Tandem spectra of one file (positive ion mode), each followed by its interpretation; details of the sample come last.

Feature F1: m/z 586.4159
59.0491|5 C3H7O+
73.0646|95 C4H9O+
85.0643|2
87.0439|17 C4H7O2+
117.0910|3
145.0859|100 C7H13O3+
149.0233|10 C8H5O3+
163.0380|3
189.0541|3
193.0495|9 C10H9O4+
217.0853|2
Call: C28H60NO11+; most likely C28H56O11 as [M+NH4]+. No structure assigned. (p = 0.77). It comes off at 16.8 min.

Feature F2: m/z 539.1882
69.0695|1 C5H9+
139.0727|3 C6H12NaO2+
149.0236|5 C8H5O3+
171.0053|5
235.0963|3 C13H15O4+
257.0782|9 C13H14NaO4+
305.0971|2
351.1774|3
373.1633|3
374.1628|2
423.1053|29 C21H20NaO8+
424.1102|6
441.1119|1
539.1886|100 C27H32NaO10+ (precursor)
Call: C27H32NaO10+; most likely C27H32O10 as [M+Na]+. No structure assigned. Class: Benzene and substituted derivatives. (p = 0.97). It comes off at 16.9 min.

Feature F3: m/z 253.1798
57.0697|3
97.0282|5 C5H5O2+
99.0438|2
123.0439|6 C7H7O2+
137.0961|2
141.0546|60 C7H9O3+
151.1115|2
179.1066|22 C11H15O2+ (loss of C4H10O)
193.1219|2
197.1171|100 C11H17O3+ (loss of C4H8)
Call: C15H25O3+; most likely C15H24O3 as [M+H]+. No structure assigned. (p = 0.95). It comes off at 16.9 min.
Structure candidates for C15H24O3 [M+H]+, most likely first: 9% 5,7-ditert-butyl-8-oxabicyclo[3.2.1]octane-3,6-dione, CC(C)(C)C1C(=O)C2(C(C)(C)C)CC(=O)CC1O2; 4% CC(C)(C)CC(=O)C=CC=CC(=O)OC(C)(C)C (in silico); 87% not listed

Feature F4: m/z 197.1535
57.0697|11 C4H9+
83.0490|2
95.0853|2
127.0753|4
141.0910|100 C8H13O2+ (loss of C4H8)
197.1536|80 C12H21O2+ (precursor)
Call: The ion is C12H21O2+. (p = 1.00). It comes off at 16.8 min.

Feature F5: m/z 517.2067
69.0697|4
149.0232|100 C8H5O3+
167.0336|3
189.0544|16 C11H9O3+
207.0650|27 C11H11O4+
217.0856|8 C13H13O3+
235.0962|8 C13H15O4+
253.1067|19 C13H17O5+
293.1380|20 C16H21O5+
355.0806|2
383.1123|9 C21H19O7+
401.1226|8 C21H21O8+
441.1540|5 C24H25O8+ (loss of C3H8O2)
Call: The ion is C27H33O10+. (p = 0.92). It comes off at 16.7 min.

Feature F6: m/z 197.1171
57.0697|7 C4H9+
81.0333|4 C5H5O+
95.0489|8 C6H7O+
97.0282|29 C5H5O2+
99.0438|14 C5H7O2+ (loss of C6H10O)
109.1009|2
113.0596|4 C6H9O2+ (loss of C5H8O)
123.0440|26 C7H7O2+ (loss of C4H10O)
137.0961|8 C9H13O+ (loss of C2H4O2)
141.0546|100 C7H9O3+ (loss of C4H8)
141.0908|9 C8H13O2+ (loss of C3H4O)
151.1117|19 C10H15O+ (loss of CH2O2)
179.1066|76 C11H15O2+ (loss of H2O)
197.1174|48 C11H17O3+ (precursor)
Call: The ion is C11H17O3+. (p = 1.00). It comes off at 17.0 min.

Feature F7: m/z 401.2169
55.0540|3
83.0489|4 C5H7O+
101.0594|18 C5H9O2+
111.0438|20 C6H7O2+
129.0545|58 C6H9O3+
137.0958|3
147.0651|28 C6H11O4+
165.0909|3
183.1014|12 C10H15O3+
201.1120|100 C10H17O4+
202.1155|3
255.1587|5 C14H23O4+
273.1696|7 C14H25O5+
401.2173|6 C20H33O8+ (precursor)
Call: The ion is C20H33O8+. Class: Carboxylic acids and derivatives. (p = 1.00). It comes off at 16.6 min.

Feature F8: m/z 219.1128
131.0730|7
158.0965|8 C11H12N+ (loss of CH3NO2)
163.0504|2
173.1201|13
177.0659|6 C9H9N2O2+ (loss of C3H6)
187.0867|76 C11H11N2O+ (loss of CH4O)
189.0789|2
202.1102|4
204.0895|23 C11H12N2O2+•
205.1098|12
219.1132|100 C12H15N2O2+ (precursor)
Call: C12H15N2O2+; most likely C12H14N2O2 as [M+H]+. No structure assigned. (p = 0.95). It comes off at 16.6 min.
Structure candidates for C12H14N2O2 [M+H]+, most likely first: 31% 2,2,4-trimethyl-6-nitro-1H-quinoline, CC1=CC(C)(C)Nc2ccc([N+](=O)[O-])cc21; 21% 2,2,4-trimethyl-7-nitro-1H-quinoline, CC1=CC(C)(C)Nc2cc([N+](=O)[O-])ccc21; 6% 1,3,3-trimethyl-2-methylidene-5-nitroindole, C=C1N(C)c2ccc([N+](=O)[O-])cc2C1(C)C; 42% not listed

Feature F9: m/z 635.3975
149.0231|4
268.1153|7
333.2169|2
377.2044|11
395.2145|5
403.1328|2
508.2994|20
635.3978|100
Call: No confident match or formula. It comes off at 16.9 min.

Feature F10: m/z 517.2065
69.0697|4
149.0234|100 C8H5O3+
167.0338|3
189.0547|15 C11H9O3+
207.0651|30 C11H11O4+
217.0858|7 C13H13O3+
235.0962|6 C13H15O4+
253.1071|18 C13H17O5+
293.1385|21 C16H21O5+
355.0808|2
383.1125|7 C21H19O7+
401.1232|6 C21H21O8+
441.1557|4 C24H25O8+ (loss of C3H8O2)
Call: The ion is C27H33O10+. (p = 0.92). It comes off at 16.7 min.

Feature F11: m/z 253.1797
57.0697|4
97.0283|5 C5H5O2+
123.0440|6 C7H7O2+
141.0546|60 C7H9O3+
151.1119|2
179.1067|23 C11H15O2+ (loss of C4H10O)
197.1173|100 C11H17O3+ (loss of C4H8)
253.1800|2 C15H25O3+ (precursor)
Call: C15H25O3+; most likely C15H24O3 as [M+H]+. No structure assigned. (p = 0.94). It comes off at 17.0 min.
Structure candidates for C15H24O3 [M+H]+, most likely first: 9% 5,7-ditert-butyl-8-oxabicyclo[3.2.1]octane-3,6-dione, CC(C)(C)C1C(=O)C2(C(C)(C)C)CC(=O)CC1O2; 4% CC(C)(C)CC(=O)C=CC=CC(=O)OC(C)(C)C (in silico); 87% not listed

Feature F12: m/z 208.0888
130.0650|9 C9H8N+ (loss of C3H7Cl)
132.0807|4
143.0729|4
144.0807|4 C10H10N+ (loss of C2H5Cl)
157.0885|11
158.0963|2
172.1120|100 C12H14N+ (loss of HCl)
208.0886|90 C12H15ClN+ (precursor)
Call: C12H15ClN+; most likely C12H14ClN as [M+H]+. No structure assigned. (p = 0.96). It comes off at 16.5 min.

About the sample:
Source given for the study: environmental samples
Mass spectrometer: Q Exactive
Preparation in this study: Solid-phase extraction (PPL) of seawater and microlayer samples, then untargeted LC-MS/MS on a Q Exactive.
Setting: seaspray mesocosm
Material: dissolved organic matter
Extract: solid-phase extraction (PPL)
Project: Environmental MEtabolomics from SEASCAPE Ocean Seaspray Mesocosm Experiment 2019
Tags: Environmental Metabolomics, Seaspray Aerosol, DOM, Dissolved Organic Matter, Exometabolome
